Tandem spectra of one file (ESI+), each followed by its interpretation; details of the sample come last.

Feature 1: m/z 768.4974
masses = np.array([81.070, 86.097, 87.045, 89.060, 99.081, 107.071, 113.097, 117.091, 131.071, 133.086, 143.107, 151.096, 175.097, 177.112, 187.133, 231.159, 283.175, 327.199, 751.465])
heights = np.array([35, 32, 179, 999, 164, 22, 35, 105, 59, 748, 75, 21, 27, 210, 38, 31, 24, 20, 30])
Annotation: Ion C34H74NO17+, likely [M+NH4]+ of C34H70O17; structure open. Likely class: Organooxygen compounds. Eluted at 265 s.
Fragment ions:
- 87.045: C4H7O2+
- 89.060: C4H9O2+
- 99.081: C6H11O+
- 117.091: C6H13O2+
- 131.071: C6H11O3+
- 133.086: C6H13O3+
- 143.107: C8H15O2+
- 177.112: C8H17O4+
Structure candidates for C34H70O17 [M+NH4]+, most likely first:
- 7% CCC(CO)(COCCOCCOCCOCCOCCOCCOCCO)COCCOCCOCCOCCOCCOCCOCCO (in silico)
- 4% CCC(COCCOCCOCCOCCO)(COCCOCCOCCOCCOCCO)COCCOCCOCCOCCOCCO (in silico)
- 89% something else

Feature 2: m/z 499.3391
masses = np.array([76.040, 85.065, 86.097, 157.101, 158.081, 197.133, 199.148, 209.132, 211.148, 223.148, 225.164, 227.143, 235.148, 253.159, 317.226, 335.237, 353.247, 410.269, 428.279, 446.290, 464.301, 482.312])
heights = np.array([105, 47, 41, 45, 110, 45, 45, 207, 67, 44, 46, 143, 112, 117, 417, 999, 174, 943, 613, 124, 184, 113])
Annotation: Ion C26H47N2O7+, likely [M+NH4]+ of C26H43NO7; structure open. Likely class: Steroids and steroid derivatives. Eluted at 268 s.
Fragment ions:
- 76.040: C2H6NO2+
- 85.065: C5H9O+
- 86.097: C5H12N+
- 157.101: C12H13+
- 158.081: C7H12NO3+
- 197.133: C15H17+
- 199.148: C15H19+
- 209.132: C16H17+
- 211.148: C16H19+
- 223.148: C17H19+
- 225.164: C17H21+
- 227.143: C16H19O+
- 235.148: C18H19+
- 253.159: C18H21O+
- 335.237: C24H31O+
- 353.247: C24H33O2+
- 410.269: C26H36NO3+ (H11NO4 lost)
- 428.279: C26H38NO4+ (H9NO3 lost)
- 446.290: C26H40NO5+ (2 H2O + NH3 lost)
- 464.301: C26H42NO6+ (H2O + NH3 lost)
- 482.312: C26H44NO7+ (NH3 lost)

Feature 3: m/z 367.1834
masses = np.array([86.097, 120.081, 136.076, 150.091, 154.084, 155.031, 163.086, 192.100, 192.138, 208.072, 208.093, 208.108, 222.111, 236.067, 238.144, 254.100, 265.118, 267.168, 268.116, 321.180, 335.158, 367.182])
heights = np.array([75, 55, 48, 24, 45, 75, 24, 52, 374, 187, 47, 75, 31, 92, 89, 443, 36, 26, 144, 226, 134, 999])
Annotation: Ion C16H28N2NaO6+, likely [M+Na]+ of C16H28N2O6; structure open. Likely class: Carboxylic acids and derivatives. Another ion of the same compound would help confirm this. Eluted at 272 s.
Fragment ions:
- 86.097: C5H12N+
- 120.081: C8H10N+
- 136.076: C8H10NO+
- 150.091: C9H12NO+
- 154.084: C6H13NNaO2+
- 155.031: C5H8NaO4+
- 163.086: C9H11N2O+
- 192.100: C9H15NNaO2+
- 192.138: C12H18NO+
- 208.093: C9H15NNaO3+
- 222.111: C10H17NNaO3+
- 238.144: C13H20NO3+
- 254.100: C10H17NNaO5+
- 265.118: C13H17N2O4+
- 267.168: C12H24N2NaO3+
- 268.116: C11H19NNaO5+ (C5H9NO lost)
- 321.180: C15H26N2NaO4+ (CH2O2 lost)
- 335.158: C15H24N2NaO5+ (CH4O lost)
- 367.182: C16H28N2NaO6+ precursor

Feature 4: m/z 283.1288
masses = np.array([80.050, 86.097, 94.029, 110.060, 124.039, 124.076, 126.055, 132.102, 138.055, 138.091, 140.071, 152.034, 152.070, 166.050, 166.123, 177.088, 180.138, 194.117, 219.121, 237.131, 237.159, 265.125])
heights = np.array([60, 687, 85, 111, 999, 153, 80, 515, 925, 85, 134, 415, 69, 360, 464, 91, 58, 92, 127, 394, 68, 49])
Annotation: Ion C13H19N2O5+, likely [M+H]+ of C13H18N2O5; structure open. Likely class: Carboxylic acids and derivatives. Eluted at 274 s.
Fragment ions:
- 80.050: C5H6N+
- 86.097: C5H12N+
- 94.029: C5H4NO+
- 110.060: C6H8NO+
- 124.039: C6H6NO2+
- 124.076: C7H10NO+
- 126.055: C6H8NO2+
- 132.102: C6H14NO2+
- 138.055: C7H8NO2+
- 138.091: C8H12NO+
- 140.071: C7H10NO2+
- 152.034: C7H6NO3+
- 152.070: C8H10NO2+
- 166.050: C8H8NO3+
- 166.123: C10H16NO+
- 180.138: C11H18NO+
- 194.117: C11H16NO2+ (C2H3NO3 lost)

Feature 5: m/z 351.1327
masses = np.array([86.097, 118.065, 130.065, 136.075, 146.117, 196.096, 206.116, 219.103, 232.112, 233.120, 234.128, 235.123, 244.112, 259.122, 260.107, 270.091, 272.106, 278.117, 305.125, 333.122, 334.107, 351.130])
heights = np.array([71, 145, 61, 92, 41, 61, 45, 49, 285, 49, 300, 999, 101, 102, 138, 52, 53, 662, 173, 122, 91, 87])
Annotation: Ion C20H19N2O4+, likely [M+H]+ of C20H18N2O4; structure open. Eluted at 275 s.
Fragment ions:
- 118.065: C8H8N+
- 130.065: C9H8N+
- 136.075: C8H10NO+
- 196.096: C10H14NO3+
- 232.112: C17H14N+
- 234.128: C17H16N+
- 235.123: C16H15N2+
- 244.112: C18H14N+
- 259.122: C18H15N2+ (C2H4O4 lost)
- 260.107: C18H14NO+ (C2H5NO3 lost)
- 270.091: C19H12NO+ (CH7NO3 lost)
- 272.106: C19H14NO+ (CH5NO3 lost)
- 278.117: C18H16NO2+ (C2H3NO2 lost)
- 333.122: C20H17N2O3+ (H2O lost)
- 334.107: C20H16NO4+ (NH3 lost)
- 351.130: C20H19N2O4+ precursor

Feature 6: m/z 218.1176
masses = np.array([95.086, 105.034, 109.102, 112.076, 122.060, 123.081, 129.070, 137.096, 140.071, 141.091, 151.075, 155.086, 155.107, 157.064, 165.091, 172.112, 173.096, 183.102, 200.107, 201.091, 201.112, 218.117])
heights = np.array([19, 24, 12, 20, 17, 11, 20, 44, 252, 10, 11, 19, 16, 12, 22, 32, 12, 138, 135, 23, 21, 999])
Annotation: Ion C13H16NO2+, likely [M+H]+ of C13H15NO2; structure open. Eluted at 275 s.
Fragment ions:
- 95.086: C7H11+
- 105.034: C7H5O+
- 109.102: C8H13+
- 112.076: C6H10NO+
- 122.060: C7H8NO+ (C6H8O lost)
- 123.081: C8H11O+ (C5H5NO lost)
- 129.070: C10H9+ (C3H7NO2 lost)
- 137.096: C9H13O+ (C4H3NO lost)
- 140.071: C7H10NO2+ (C6H6 lost)
- 151.075: C9H11O2+ (C4H5N lost)
- 155.086: C12H11+ (CH5NO2 lost)
- 157.064: C11H9O+ (C2H7NO lost)
- 165.091: C10H13O2+ (C3H3N lost)
- 172.112: C12H14N+ (CH2O2 lost)
- 173.096: C12H13O+ (CH3NO lost)
- 200.107: C13H14NO+ (H2O lost)
- 201.091: C13H13O2+ (NH3 lost)
- 218.117: C13H16NO2+ precursor
Structure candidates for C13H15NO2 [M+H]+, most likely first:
- 35% 3-benzoylazepan-2-one, O=C1NCCCCC1C(=O)c1ccccc1
- 4% 3-phenacylpiperidin-2-one, O=C(CC1CCCNC1=O)c1ccccc1 (in silico)
- 61% something else

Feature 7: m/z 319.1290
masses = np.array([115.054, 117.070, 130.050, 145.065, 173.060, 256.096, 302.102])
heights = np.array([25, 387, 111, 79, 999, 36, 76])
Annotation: Best ion formula, uncertain: C16H19N2O5+. Another ion of the same compound would help confirm this. Eluted at 280 s.
Fragment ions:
- 117.070: C9H9+
- 130.050: C5H8NO3+
- 145.065: C10H9O+
- 173.060: C11H9O2+
- 302.102: C16H16NO5+ (NH3 lost)

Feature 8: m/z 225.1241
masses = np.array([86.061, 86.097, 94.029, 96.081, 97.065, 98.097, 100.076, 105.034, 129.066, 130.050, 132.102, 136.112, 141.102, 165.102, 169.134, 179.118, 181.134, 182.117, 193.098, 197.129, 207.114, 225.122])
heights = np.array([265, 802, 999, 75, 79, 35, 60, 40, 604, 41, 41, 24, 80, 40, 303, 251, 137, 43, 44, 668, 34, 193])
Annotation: The ion is C11H17N2O3+. Likely class: Carboxylic acids and derivatives. Eluted at 282 s.
Fragment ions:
- 86.061: C4H8NO+
- 86.097: C5H12N+
- 94.029: C5H4NO+
- 96.081: C6H10N+
- 97.065: C6H9O+
- 100.076: C5H10NO+
- 105.034: C7H5O+
- 129.066: C5H9N2O2+ (C6H8O lost)
- 130.050: C5H8NO3+ (C6H9N lost)
- 132.102: C6H14NO2+ (C5H3NO lost)
- 141.102: C7H13N2O+ (C4H4O2 lost)
- 169.134: C9H17N2O+ (C2O2 lost)
- 179.118: C10H15N2O+ (CH2O2 lost)
- 181.134: C10H17N2O+ (CO2 lost)
- 182.117: C10H16NO2+ (HNCO lost)
- 193.098: C10H13N2O2+ (CH4O lost)
- 197.129: C10H17N2O2+ (CO lost)
- 225.122: C11H17N2O3+ precursor

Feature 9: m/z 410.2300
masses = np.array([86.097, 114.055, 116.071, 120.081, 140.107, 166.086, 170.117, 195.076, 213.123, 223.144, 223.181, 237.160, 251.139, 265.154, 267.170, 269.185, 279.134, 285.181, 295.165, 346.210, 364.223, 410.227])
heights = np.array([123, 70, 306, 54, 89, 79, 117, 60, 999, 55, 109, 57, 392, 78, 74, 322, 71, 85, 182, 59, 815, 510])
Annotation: Ion C20H32N3O6+, likely [M+H]+ of C20H31N3O6; structure open. Eluted at 284 s.
Fragment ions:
- 86.097: C5H12N+
- 114.055: C5H8NO2+
- 116.071: C5H10NO2+
- 120.081: C8H10N+
- 140.107: C8H14NO+
- 166.086: C9H12NO2+
- 170.117: C9H16NO2+
- 195.076: C9H11N2O3+
- 213.123: C10H17N2O3+
- 223.144: C12H19N2O2+
- 223.181: C13H23N2O+
- 237.160: C13H21N2O2+
- 251.139: C13H19N2O3+
- 265.154: C14H21N2O3+
- 267.170: C14H23N2O3+
- 269.185: C14H25N2O3+
- 279.134: C14H19N2O4+
- 285.181: C14H25N2O4+
- 295.165: C15H23N2O4+
- 364.223: C19H30N3O4+ (CH2O2 lost)
- 410.227: C20H32N3O6+ precursor

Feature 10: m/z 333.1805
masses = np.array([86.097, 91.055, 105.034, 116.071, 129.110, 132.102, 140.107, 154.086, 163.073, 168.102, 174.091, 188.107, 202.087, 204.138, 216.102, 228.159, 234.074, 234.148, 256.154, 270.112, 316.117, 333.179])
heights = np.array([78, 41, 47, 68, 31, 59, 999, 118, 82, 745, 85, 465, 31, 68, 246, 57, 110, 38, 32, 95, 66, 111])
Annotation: Ion C18H25N2O4+, likely [M+H]+ of C18H24N2O4; structure open. Likely class: Carboxylic acids and derivatives. Eluted at 285 s.
Fragment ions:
- 86.097: C5H12N+
- 91.055: C7H7+
- 105.034: C7H5O+
- 116.071: C5H10NO2+
- 132.102: C6H14NO2+
- 140.107: C8H14NO+
- 154.086: C8H12NO2+
- 168.102: C9H14NO2+
- 174.091: C11H12NO+
- 188.107: C12H14NO+
- 204.138: C13H18NO+
- 216.102: C13H14NO2+
- 228.159: C12H22NO3+
- 270.112: C16H16NO3+ (C2H9NO lost)
- 333.179: C18H25N2O4+ precursor

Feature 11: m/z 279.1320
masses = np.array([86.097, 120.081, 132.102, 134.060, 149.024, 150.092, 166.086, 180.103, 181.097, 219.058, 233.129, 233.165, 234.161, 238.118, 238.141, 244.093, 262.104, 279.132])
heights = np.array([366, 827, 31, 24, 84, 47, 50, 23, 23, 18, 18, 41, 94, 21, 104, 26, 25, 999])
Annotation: The ion is C12H20N2NaO4+. Another ion of the same compound would help confirm this. Eluted at 287 s.
Fragment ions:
- 86.097: C5H12N+
- 120.081: C8H10N+
- 149.024: C8H5O3+
- 150.092: C9H12NO+
- 166.086: C9H12NO2+
- 279.132: C12H20N2NaO4+ precursor

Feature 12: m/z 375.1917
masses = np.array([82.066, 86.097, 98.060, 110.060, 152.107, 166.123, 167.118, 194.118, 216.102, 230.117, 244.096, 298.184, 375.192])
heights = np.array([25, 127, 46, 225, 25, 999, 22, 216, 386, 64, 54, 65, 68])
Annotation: Ion C20H27N2O5+, likely [M+H]+ of C20H26N2O5; structure open. Eluted at 288 s.
Fragment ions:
- 86.097: C5H12N+
- 98.060: C5H8NO+
- 110.060: C6H8NO+
- 166.123: C10H16NO+
- 194.118: C11H16NO2+
- 216.102: C13H14NO2+
- 230.117: C14H16NO2+
- 244.096: C14H14NO3+
- 375.192: C20H27N2O5+ precursor

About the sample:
Organism: Alteromonas
Instrument: Q Exactive
Medium: iron-free medium
Method: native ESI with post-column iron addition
Genotype: wild type
Extract: PPL SPE, acidified to pH 2
Title: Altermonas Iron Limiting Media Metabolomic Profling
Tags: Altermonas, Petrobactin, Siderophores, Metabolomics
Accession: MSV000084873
